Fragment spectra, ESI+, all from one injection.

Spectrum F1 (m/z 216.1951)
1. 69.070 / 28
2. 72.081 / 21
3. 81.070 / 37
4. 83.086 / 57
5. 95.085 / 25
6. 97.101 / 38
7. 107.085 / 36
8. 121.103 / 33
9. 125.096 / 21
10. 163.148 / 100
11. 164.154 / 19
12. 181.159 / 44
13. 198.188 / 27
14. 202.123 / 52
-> The ion is C12H26NO2+. Retention time: 3.5 min.
Annotated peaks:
- 69.070 C5H9+ (C7H17NO2 lost)
- 72.081 C4H10N+ (C8H16O2 lost)
- 81.070 C6H9+ (C6H17NO2 lost)
- 83.086 C6H11+ (C6H15NO2 lost)
- 95.085 C7H11+ (C5H15NO2 lost)
- 97.101 C7H13+ (C5H13NO2 lost)
- 107.085 C8H11+ (C4H15NO2 lost)
- 163.148 C12H19+ (2 H2O + NH3 lost)
- 181.159 C12H21O+ (H2O + NH3 lost)

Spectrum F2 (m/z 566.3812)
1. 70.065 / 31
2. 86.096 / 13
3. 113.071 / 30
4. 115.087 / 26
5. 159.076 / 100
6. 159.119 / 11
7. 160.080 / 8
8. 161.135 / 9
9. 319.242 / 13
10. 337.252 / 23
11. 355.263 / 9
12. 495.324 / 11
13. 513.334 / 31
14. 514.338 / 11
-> Likely formula C30H51N3O7 ([M+H]+, ion C30H52N3O7+). Retention time: 3.4 min.
Ranked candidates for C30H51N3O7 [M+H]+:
- Citrulline-gMCA, CC(CCC(=O)NC(CCCNC(N)=O)C(=O)O)C1CCC2C3C(O)C(O)C4CC(O)CCC4(C)C3CCC12C (in silico) 0.15
- none of these 0.85
Annotated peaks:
- 70.065 C4H8N+
- 86.096 C5H12N+
- 113.071 C5H9N2O+
- 115.087 C5H11N2O+
- 159.076 C6H11N2O3+
- 355.263 C24H35O2+
- 495.324 C30H43N2O4+ (H9NO3 lost)
- 513.334 C30H45N2O5+ (2 H2O + NH3 lost)

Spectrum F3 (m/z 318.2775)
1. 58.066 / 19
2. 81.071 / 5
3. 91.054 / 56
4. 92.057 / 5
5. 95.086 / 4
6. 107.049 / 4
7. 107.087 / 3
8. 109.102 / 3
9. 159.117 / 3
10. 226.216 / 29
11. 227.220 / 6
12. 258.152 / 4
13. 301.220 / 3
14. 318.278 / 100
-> Likely formula C21H36NO ([M]+, ion C21H36NO+). Retention time: 4.0 min.
Ranked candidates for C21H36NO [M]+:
- CC(=O)CCCCCCCCCC[N+](C)(C)Cc1ccccc1 (in silico) 0.17
- none of these 0.83
Annotated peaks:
- 58.066 C3H8N+
- 81.071 C6H9+
- 91.054 C7H7+
- 95.086 C7H11+
- 107.049 C7H7O+
- 107.087 C8H11+
- 109.102 C8H13+
- 159.117 C12H15+ (C9H21NO lost)
- 226.216 C14H28NO+ (C7H8 lost)
- 318.278 C21H36NO+ (precursor)

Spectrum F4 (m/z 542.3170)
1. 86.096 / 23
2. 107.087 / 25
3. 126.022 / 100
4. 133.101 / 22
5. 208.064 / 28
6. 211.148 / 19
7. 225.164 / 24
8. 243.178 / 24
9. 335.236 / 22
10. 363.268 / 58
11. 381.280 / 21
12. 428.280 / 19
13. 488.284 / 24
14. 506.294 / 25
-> Ion C28H48NO7S+; neutral C28H47NO7S, RDBE 6; structure open. Retention time: 3.3 min.
Annotated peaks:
- 86.096 C5H12N+
- 107.087 C8H11+
- 126.022 C2H8NO3S+
- 133.101 C10H13+
- 208.064 C7H14NO4S+
- 211.148 C16H19+
- 225.164 C17H21+
- 243.178 C14H27OS+
- 363.268 C26H35O+ (C2H13NO6S lost)
- 428.280 C26H38NO4+ (C2H10O3S lost)
- 488.284 C28H42NO4S+ (3 H2O lost)
- 506.294 C28H44NO5S+ (2 H2O lost)

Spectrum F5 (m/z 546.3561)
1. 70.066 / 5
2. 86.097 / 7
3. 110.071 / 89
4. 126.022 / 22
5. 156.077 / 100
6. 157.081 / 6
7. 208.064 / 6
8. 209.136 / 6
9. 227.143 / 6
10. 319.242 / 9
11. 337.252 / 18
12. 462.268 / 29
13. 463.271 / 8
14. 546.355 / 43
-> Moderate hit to His-CA, CC(CCC(=O)NC(Cc1c[nH]cn1)C(=O)O)C1CCC2C3C(O)CC4CC(O)CCC4(C)C3CC(O)C12C; C30H47N3O6 as [M+H]+. The formula is firmer than the structure. Retention time: 3.1 min.
Annotated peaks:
- 110.071 C5H8N3+
- 156.077 C6H10N3O2+
- 227.143 C16H19O+
- 319.242 C24H31+
- 337.252 C24H33O+
- 546.355 C30H48N3O6+ (precursor)

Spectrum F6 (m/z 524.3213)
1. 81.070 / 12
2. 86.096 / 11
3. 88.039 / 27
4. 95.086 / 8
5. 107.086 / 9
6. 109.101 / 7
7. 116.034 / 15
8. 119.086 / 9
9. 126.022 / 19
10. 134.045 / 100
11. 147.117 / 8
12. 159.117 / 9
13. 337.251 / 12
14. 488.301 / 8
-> The ion is C28H46NO8+. Retention time: 3.6 min.
Annotated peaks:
- 81.070 C6H9+
- 86.096 C5H12N+
- 88.039 C3H6NO2+
- 95.086 C7H11+
- 107.086 C8H11+
- 109.101 C8H13+
- 116.034 C4H6NO3+
- 119.086 C9H11+
- 134.045 C4H8NO4+
- 147.117 C11H15+
- 159.117 C12H15+
- 488.301 C28H42NO6+ (2 H2O lost)

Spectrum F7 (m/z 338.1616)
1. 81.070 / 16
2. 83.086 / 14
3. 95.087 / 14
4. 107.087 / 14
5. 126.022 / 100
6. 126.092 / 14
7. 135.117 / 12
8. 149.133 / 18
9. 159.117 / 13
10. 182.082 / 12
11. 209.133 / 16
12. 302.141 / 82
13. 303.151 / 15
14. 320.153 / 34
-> Likely formula C14H27NO6S ([M+H]+, ion C14H28NO6S+). Retention time: 3.0 min.
Ranked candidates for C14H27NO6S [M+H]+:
- O=C(O)CCCCCCCCCCC(=O)NCCS(=O)(=O)O (in silico) 0.18
- none of these 0.82
Annotated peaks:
- 81.070 C6H9+
- 83.086 C6H11+
- 95.087 C7H11+
- 126.022 C2H8NO3S+
- 126.092 C7H12NO+
- 135.117 C10H15+
- 149.133 C11H17+ (C3H11NO6S lost)
- 159.117 C12H15+ (C2H13NO6S lost)
- 182.082 C9H12NO3+ (C5H16O3S lost)
- 302.141 C14H24NO4S+ (2 H2O lost)
- 320.153 C14H26NO5S+ (H2O lost)

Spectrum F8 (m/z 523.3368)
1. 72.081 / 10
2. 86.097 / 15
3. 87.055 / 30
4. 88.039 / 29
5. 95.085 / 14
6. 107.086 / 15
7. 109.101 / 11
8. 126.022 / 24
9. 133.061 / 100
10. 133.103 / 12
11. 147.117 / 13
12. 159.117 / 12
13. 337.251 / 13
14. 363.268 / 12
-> Likely formula C28H46N2O7 ([M+H]+, ion C28H47N2O7+). Likely class: Steroids and steroid derivatives. Retention time: 3.4 min.
Annotated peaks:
- 72.081 C4H10N+
- 86.097 C5H12N+
- 87.055 C3H7N2O+
- 88.039 C3H6NO2+
- 95.085 C7H11+
- 107.086 C8H11+
- 109.101 C8H13+
- 133.061 C4H9N2O3+
- 147.117 C11H15+
- 159.117 C12H15+
- 363.268 C26H35O+ (C2H12N2O6 lost)

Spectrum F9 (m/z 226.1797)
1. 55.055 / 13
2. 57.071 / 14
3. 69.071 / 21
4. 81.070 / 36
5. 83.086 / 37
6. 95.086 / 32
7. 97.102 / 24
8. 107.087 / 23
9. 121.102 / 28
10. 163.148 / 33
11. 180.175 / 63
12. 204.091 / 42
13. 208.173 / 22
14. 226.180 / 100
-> The ion is C13H24NO2+. Retention time: 3.8 min.
Annotated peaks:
- 55.055 C4H7+ (C9H17NO2 lost)
- 57.071 C4H9+ (C9H15NO2 lost)
- 69.071 C5H9+ (C8H15NO2 lost)
- 81.070 C6H9+ (C7H15NO2 lost)
- 83.086 C6H11+ (C7H13NO2 lost)
- 95.086 C7H11+ (C6H13NO2 lost)
- 97.102 C7H13+ (C6H11NO2 lost)
- 107.087 C8H11+ (C5H13NO2 lost)
- 121.102 C9H13+ (C4H11NO2 lost)
- 163.148 C12H19+ (CH5NO2 lost)
- 180.175 C12H22N+ (CH2O2 lost)
- 226.180 C13H24NO2+ (precursor)

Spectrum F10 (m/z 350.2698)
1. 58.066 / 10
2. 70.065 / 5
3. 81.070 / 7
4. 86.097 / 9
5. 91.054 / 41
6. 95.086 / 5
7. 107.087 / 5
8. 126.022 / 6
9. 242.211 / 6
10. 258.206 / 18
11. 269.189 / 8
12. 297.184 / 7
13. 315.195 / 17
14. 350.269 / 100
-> The ion is C21H36NO3+. Retention time: 2.9 min.
Annotated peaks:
- 58.066 C3H8N+
- 70.065 C4H8N+
- 81.070 C6H9+
- 86.097 C5H12N+
- 91.054 C7H7+
- 95.086 C7H11+
- 107.087 C8H11+
- 242.211 C14H28NO2+ (C7H8O lost)
- 258.206 C14H28NO3+ (C7H8 lost)
- 269.189 C19H25O+ (C2H11NO2 lost)
- 350.269 C21H36NO3+ (precursor)

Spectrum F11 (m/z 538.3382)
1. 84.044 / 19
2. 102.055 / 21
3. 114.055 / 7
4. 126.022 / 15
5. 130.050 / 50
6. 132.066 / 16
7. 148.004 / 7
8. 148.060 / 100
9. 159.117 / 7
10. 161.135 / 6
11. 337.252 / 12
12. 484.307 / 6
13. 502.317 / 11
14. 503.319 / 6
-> Likely formula C29H47NO8 ([M+H]+, ion C29H48NO8+). Retention time: 3.6 min.
Annotated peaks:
- 84.044 C4H6NO+
- 102.055 C4H8NO2+
- 114.055 C5H8NO2+
- 130.050 C5H8NO3+
- 132.066 C5H10NO3+
- 148.060 C5H10NO4+
- 159.117 C12H15+
- 484.307 C29H42NO5+ (3 H2O lost)
- 502.317 C29H44NO6+ (2 H2O lost)

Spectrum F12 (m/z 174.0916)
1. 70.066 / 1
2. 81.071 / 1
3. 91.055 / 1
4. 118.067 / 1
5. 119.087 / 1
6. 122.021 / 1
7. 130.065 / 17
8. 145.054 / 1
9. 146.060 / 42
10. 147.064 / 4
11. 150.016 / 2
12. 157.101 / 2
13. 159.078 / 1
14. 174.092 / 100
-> The ion is C11H12NO+. Retention time: 2.9 min.
Annotated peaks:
- 130.065 C9H8N+ (C2H4O lost)
- 146.060 C9H8NO+ (C2H4 lost)
- 174.092 C11H12NO+ (precursor)

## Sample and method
Organism: Mus musculus
Acquired on: Q-Exactive
Preparation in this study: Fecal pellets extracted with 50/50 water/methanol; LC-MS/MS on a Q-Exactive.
Material: feces
Time: collection 5
Extract: 50/50 water/methanol
Setting: On counter
Latitude and longitude as deposited: 32.84 N, 117.26 W
Dose: 8 weeks
Treatment: room air control
Cage: 3
Medium: high-fat diet
Genotype: LDLR knockout
Dataset: Mouse Fecal Metabolites
